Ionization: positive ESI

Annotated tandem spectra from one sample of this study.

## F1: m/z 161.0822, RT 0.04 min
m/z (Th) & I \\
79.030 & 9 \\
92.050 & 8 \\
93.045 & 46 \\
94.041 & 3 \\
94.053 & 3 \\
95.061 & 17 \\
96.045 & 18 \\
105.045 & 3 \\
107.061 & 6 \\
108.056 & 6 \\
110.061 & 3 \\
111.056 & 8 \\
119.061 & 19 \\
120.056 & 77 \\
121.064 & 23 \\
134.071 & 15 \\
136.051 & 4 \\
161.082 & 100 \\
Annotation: Ion formula C8H9N4+; adduct and structure open.
Peak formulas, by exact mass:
161.082 = C8H9N4+ precursor
134.071 = C7H8N3+ (loss of HCN)
121.064 = C6H7N3+•
120.056 = C6H6N3+ (loss of C2H3N)
119.061 = C7H7N2+ (loss of CH2N2)
108.056 = C5H6N3+ (loss of C3H3N)
107.061 = C6H7N2+ (loss of C2H2N2)
95.061 = C5H7N2+ (loss of C3H2N2)
93.045 = C5H5N2+ (loss of C3H4N2)
92.050 = C6H6N+ (loss of C2H3N3)
79.030 = C4H3N2+ (loss of C4H6N2)

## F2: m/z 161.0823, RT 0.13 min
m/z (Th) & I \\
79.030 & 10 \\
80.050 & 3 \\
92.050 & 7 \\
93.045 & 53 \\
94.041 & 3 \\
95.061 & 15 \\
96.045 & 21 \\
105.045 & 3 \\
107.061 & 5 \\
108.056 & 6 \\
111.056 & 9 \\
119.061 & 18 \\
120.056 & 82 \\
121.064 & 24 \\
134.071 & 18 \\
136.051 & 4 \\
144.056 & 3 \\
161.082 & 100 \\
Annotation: Ion formula C8H9N4+; adduct and structure open.
Peak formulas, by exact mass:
161.082 = C8H9N4+ precursor
134.071 = C7H8N3+ (loss of HCN)
121.064 = C6H7N3+•
120.056 = C6H6N3+ (loss of C2H3N)
119.061 = C7H7N2+ (loss of CH2N2)
108.056 = C5H6N3+ (loss of C3H3N)
107.061 = C6H7N2+ (loss of C2H2N2)
95.061 = C5H7N2+ (loss of C3H2N2)
93.045 = C5H5N2+ (loss of C3H4N2)
92.050 = C6H6N+ (loss of C2H3N3)
79.030 = C4H3N2+ (loss of C4H6N2)

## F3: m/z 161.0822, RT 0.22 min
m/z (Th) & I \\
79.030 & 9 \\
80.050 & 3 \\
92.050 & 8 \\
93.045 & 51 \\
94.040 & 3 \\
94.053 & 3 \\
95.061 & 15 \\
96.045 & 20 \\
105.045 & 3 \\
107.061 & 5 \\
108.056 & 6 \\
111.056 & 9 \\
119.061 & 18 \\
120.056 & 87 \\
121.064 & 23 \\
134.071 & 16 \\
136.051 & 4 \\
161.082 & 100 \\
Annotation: Ion formula C8H9N4+; adduct and structure open.
Peak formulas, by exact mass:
161.082 = C8H9N4+ precursor
134.071 = C7H8N3+ (loss of HCN)
121.064 = C6H7N3+•
120.056 = C6H6N3+ (loss of C2H3N)
119.061 = C7H7N2+ (loss of CH2N2)
108.056 = C5H6N3+ (loss of C3H3N)
107.061 = C6H7N2+ (loss of C2H2N2)
95.061 = C5H7N2+ (loss of C3H2N2)
93.045 = C5H5N2+ (loss of C3H4N2)
92.050 = C6H6N+ (loss of C2H3N3)
79.030 = C4H3N2+ (loss of C4H6N2)

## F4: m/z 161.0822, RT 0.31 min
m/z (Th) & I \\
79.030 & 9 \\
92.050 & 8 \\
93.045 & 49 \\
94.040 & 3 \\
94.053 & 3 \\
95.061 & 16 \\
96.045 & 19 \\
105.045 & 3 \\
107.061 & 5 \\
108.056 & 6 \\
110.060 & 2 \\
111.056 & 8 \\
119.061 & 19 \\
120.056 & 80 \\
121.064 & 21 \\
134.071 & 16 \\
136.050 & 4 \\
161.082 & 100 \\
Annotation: Ion formula C8H9N4+; adduct and structure open.
Peak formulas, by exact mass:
161.082 = C8H9N4+ precursor
134.071 = C7H8N3+ (loss of HCN)
121.064 = C6H7N3+•
120.056 = C6H6N3+ (loss of C2H3N)
119.061 = C7H7N2+ (loss of CH2N2)
108.056 = C5H6N3+ (loss of C3H3N)
107.061 = C6H7N2+ (loss of C2H2N2)
95.061 = C5H7N2+ (loss of C3H2N2)
93.045 = C5H5N2+ (loss of C3H4N2)
92.050 = C6H6N+ (loss of C2H3N3)
79.030 = C4H3N2+ (loss of C4H6N2)

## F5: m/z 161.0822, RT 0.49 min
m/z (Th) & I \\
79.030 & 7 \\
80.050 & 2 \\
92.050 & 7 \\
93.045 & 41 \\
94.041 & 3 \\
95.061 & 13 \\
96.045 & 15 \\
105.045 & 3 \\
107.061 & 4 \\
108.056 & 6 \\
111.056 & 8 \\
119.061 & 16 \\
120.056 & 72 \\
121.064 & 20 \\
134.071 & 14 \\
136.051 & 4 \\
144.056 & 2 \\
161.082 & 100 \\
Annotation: Ion formula C8H9N4+; adduct and structure open.
Peak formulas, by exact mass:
161.082 = C8H9N4+ precursor
134.071 = C7H8N3+ (loss of HCN)
121.064 = C6H7N3+•
120.056 = C6H6N3+ (loss of C2H3N)
119.061 = C7H7N2+ (loss of CH2N2)
108.056 = C5H6N3+ (loss of C3H3N)
107.061 = C6H7N2+ (loss of C2H2N2)
105.045 = C6H5N2+ (loss of C2H4N2)
95.061 = C5H7N2+ (loss of C3H2N2)
93.045 = C5H5N2+ (loss of C3H4N2)
92.050 = C6H6N+ (loss of C2H3N3)
79.030 = C4H3N2+ (loss of C4H6N2)

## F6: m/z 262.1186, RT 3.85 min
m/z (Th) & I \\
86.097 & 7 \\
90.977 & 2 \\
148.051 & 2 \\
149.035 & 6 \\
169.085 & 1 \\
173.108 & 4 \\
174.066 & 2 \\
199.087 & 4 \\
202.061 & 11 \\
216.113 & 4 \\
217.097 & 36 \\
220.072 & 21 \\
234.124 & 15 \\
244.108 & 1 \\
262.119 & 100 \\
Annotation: Putatively Imazapyr (C13H15N3O3, [M+H]+): CC(C)C1(C)N=C(c2ncccc2C(=O)O)NC1=O Stereochemistry is not determined.
Peak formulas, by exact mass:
262.119 = C13H16N3O3+ precursor
244.108 = C13H14N3O2+ (loss of H2O)
234.124 = C12H16N3O2+ (loss of CO)
220.072 = C10H10N3O3+ (loss of C3H6)
217.097 = C12H13N2O2+ (loss of CH3NO)
216.113 = C12H14N3O+ (loss of CH2O2)
202.061 = C10H8N3O2+ (loss of C3H8O)
199.087 = C12H11N2O+ (loss of CH5NO2)
174.066 = C9H8N3O+ (loss of C4H8O2)
173.108 = C11H13N2+ (loss of C2H3NO3)
149.035 = C7H5N2O2+ (loss of C6H11NO)
148.051 = C7H6N3O+ (loss of C6H10O2)
86.097 = C5H12N+ (loss of C8H4N2O3)

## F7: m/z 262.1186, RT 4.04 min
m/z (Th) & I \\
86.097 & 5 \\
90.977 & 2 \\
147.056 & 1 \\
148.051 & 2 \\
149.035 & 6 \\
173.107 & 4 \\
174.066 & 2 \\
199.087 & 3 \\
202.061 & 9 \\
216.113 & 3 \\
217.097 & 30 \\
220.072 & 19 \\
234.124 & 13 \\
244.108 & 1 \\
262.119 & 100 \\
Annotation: Level 2: Imazapyr | C13H15N3O3 | [M+H]+ | CC(C)C1(C)N=C(c2ncccc2C(=O)O)NC1=O.
Peak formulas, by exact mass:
262.119 = C13H16N3O3+ precursor
234.124 = C12H16N3O2+ (loss of CO)
220.072 = C10H10N3O3+ (loss of C3H6)
217.097 = C12H13N2O2+ (loss of CH3NO)
216.113 = C12H14N3O+ (loss of CH2O2)
202.061 = C10H8N3O2+ (loss of C3H8O)
199.087 = C12H11N2O+ (loss of CH5NO2)
174.066 = C9H8N3O+ (loss of C4H8O2)
173.107 = C11H13N2+ (loss of C2H3NO3)
149.035 = C7H5N2O2+ (loss of C6H11NO)
148.051 = C7H6N3O+ (loss of C6H10O2)
147.056 = C8H7N2O+ (loss of C5H9NO2)
86.097 = C5H12N+ (loss of C8H4N2O3)

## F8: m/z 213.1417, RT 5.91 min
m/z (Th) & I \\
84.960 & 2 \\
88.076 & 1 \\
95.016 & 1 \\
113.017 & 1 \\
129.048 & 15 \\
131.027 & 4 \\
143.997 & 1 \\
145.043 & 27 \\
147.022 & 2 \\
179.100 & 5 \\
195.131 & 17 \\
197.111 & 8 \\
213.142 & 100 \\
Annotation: No annotation.

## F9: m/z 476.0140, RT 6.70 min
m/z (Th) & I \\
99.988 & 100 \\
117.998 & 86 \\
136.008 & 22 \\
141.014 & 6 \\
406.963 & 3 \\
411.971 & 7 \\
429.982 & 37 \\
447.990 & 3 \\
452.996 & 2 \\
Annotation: Not annotated.

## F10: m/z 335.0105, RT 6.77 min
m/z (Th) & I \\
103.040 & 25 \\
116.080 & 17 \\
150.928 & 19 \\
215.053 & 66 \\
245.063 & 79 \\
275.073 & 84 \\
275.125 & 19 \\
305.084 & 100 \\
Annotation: Unknown.

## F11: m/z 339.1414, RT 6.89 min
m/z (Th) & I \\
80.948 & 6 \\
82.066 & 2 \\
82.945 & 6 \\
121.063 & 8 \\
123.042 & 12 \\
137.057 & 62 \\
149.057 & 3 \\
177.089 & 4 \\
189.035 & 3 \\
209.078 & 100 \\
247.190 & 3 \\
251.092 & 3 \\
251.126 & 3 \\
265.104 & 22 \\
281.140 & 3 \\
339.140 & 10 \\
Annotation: Likely formula C15H24O7 ([M+Na]+, ion C15H24NaO7+).
Peak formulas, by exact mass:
339.140 = C15H24NaO7+ precursor
209.078 = C9H14NaO4+ (loss of C6H10O3)
177.089 = C9H14NaO2+ (loss of C6H10O5)
137.057 = C6H10NaO2+
123.042 = C5H8NaO2+
121.063 = C6H10NaO+

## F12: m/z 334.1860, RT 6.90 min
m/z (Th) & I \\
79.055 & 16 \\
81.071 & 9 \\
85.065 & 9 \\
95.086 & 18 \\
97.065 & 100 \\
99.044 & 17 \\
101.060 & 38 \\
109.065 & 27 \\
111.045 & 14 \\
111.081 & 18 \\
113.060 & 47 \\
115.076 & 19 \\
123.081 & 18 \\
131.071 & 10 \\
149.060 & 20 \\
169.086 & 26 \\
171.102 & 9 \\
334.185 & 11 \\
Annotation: Likely formula C15H24O7 ([M+NH4]+, ion C15H28NO7+).
Peak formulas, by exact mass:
334.185 = C15H28NO7+ precursor
171.102 = C9H15O3+ (loss of C6H13NO4)
169.086 = C9H13O3+ (loss of C6H15NO4)
149.060 = C9H9O2+ (loss of C6H19NO5)
131.071 = C6H11O3+
123.081 = C8H11O+
115.076 = C6H11O2+
113.060 = C6H9O2+
111.081 = C7H11O+
111.045 = C6H7O2+
109.065 = C7H9O+
101.060 = C5H9O2+
99.044 = C5H7O2+
97.065 = C6H9O+
95.086 = C7H11+
85.065 = C5H9O+
81.071 = C6H9+
79.055 = C6H7+
